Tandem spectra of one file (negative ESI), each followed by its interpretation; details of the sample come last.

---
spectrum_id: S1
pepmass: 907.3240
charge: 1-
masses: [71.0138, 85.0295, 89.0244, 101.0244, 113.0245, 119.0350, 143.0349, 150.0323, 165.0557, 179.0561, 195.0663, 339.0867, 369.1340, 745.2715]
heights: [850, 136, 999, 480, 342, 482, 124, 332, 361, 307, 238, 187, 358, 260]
assignment: ["C3H3O2-", "C4H5O2-", "C3H5O3-", "C4H5O3-", "C5H5O3-", "C4H7O4-", "C6H7O4-", "C8H6O3-•", "C9H9O3-", "C6H11O6-", "C10H11O4-", null, null, "C37H45O16-"]
-> Likely formula C43H56O21 ([M-H]-, ion C43H55O21-). Estimated probability 0.97. CE 27.5.

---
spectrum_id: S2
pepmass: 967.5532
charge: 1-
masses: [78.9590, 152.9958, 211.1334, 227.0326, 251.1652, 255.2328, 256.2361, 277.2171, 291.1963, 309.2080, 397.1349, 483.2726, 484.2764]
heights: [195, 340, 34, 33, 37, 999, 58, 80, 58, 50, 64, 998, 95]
assignment: ["O3P-", "C3H6O5P-", null, null, null, "C16H31O2-", null, null, null, "C18H29O4-", "C19H27O5P2-", null, null]
-> The ion is C44H89O18P2-. Class: Glycerophospholipids. Estimated probability 0.93. CE 27.5.

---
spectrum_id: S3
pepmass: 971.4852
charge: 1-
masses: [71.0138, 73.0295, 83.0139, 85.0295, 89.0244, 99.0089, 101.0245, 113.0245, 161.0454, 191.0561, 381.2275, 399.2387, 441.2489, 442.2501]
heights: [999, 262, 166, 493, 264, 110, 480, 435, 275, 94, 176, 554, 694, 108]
assignment: ["C3H3O2-", "C3H5O2-", "C4H3O2-", "C4H5O2-", "C3H5O3-", "C4H3O3-", "C4H5O3-", "C5H5O3-", "C6H9O5-", "C7H11O6-", null, null, null, null]
-> The ion is C48H75O20-. Estimated probability 0.93. CE 27.5.

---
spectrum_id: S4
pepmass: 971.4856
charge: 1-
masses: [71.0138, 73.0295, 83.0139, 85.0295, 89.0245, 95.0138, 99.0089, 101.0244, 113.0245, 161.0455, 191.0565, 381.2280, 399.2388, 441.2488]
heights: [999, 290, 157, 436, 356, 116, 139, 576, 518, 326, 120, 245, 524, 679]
assignment: ["C3H3O2-", "C3H5O2-", "C4H3O2-", "C4H5O2-", "C3H5O3-", "C5H3O2-", "C4H3O3-", "C4H5O3-", "C5H5O3-", "C6H9O5-", "C7H11O6-", null, "C21H35O7-", null]
-> The ion is C48H75O20-. Estimated probability 0.93. CE 27.5.

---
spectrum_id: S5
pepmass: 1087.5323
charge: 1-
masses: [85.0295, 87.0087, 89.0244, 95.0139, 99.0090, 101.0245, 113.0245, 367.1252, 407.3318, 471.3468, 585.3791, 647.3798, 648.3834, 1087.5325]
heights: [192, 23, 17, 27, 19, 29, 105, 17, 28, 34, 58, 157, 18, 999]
assignment: ["C4H5O2-", "C3H3O3-", "C3H5O3-", "C5H3O2-", "C4H3O3-", "C4H5O3-", "C5H5O3-", "C14H23O11-", null, null, null, null, null, "C53H83O23- precursor"]
-> Likely formula C53H84O23 ([M-H]-, ion C53H83O23-). Estimated probability 0.99. CE 27.5.
Structure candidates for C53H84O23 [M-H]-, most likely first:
- CC1OC(OC(=O)C23CCC(C)(C)CC2C2=CCC4C5(C)CCC(OC6OC(C(=O)O)C(O)C(O)C6OC6OC(CO)C(O)C(O)C6OC6OCC(O)C(O)C6O)C(C)(C)C5CCC4(C)C2(C)CC3O)C(O)C(O)C1O, p=0.08
- CC1OC(OC2C(OC(=O)C34CCC(C)(C)CC3C3=CCC5C6(C)CCC(OC7OC(C(=O)O)C(O)C(O)C7O)C(C)(C)C6CCC5(C)C3(C)CC4O)OCC(O)C2O)C(O)C(O)C1OC1OC(CO)C(O)C(O)C1O (in silico), p=0.08
- CC1OC(OC2C(OC(=O)C34CCC(C)(C)CC3C3=CCC5C6(C)CCC(OC7OC(C(=O)O)C(O)C(O)C7O)C(C)(C)C6CCC5(C)C3(C)CC4O)OCC(O)C2OC2OC(CO)C(O)C(O)C2O)C(O)C(O)C1O, p=0.06
- CC1OC(OC2C(OC(=O)C34CCC(C)(C)CC3C3=CCC5C6(C)CCC(OC7OC(C(=O)O)C(O)C(O)C7O)C(C)(C)C6CCC5(C)C3(C)CC4O)OC(CO)C(O)C2O)C(O)C(O)C1OC1OCC(O)C(O)C1O (in silico), p=0.03
- other, p=0.75

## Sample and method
Species named by the depositors: Helianthus annuus
MS platform: Q Exactive
Project: Reference metabolome of Helianthus annuus, several tissues, redundant spectra removed
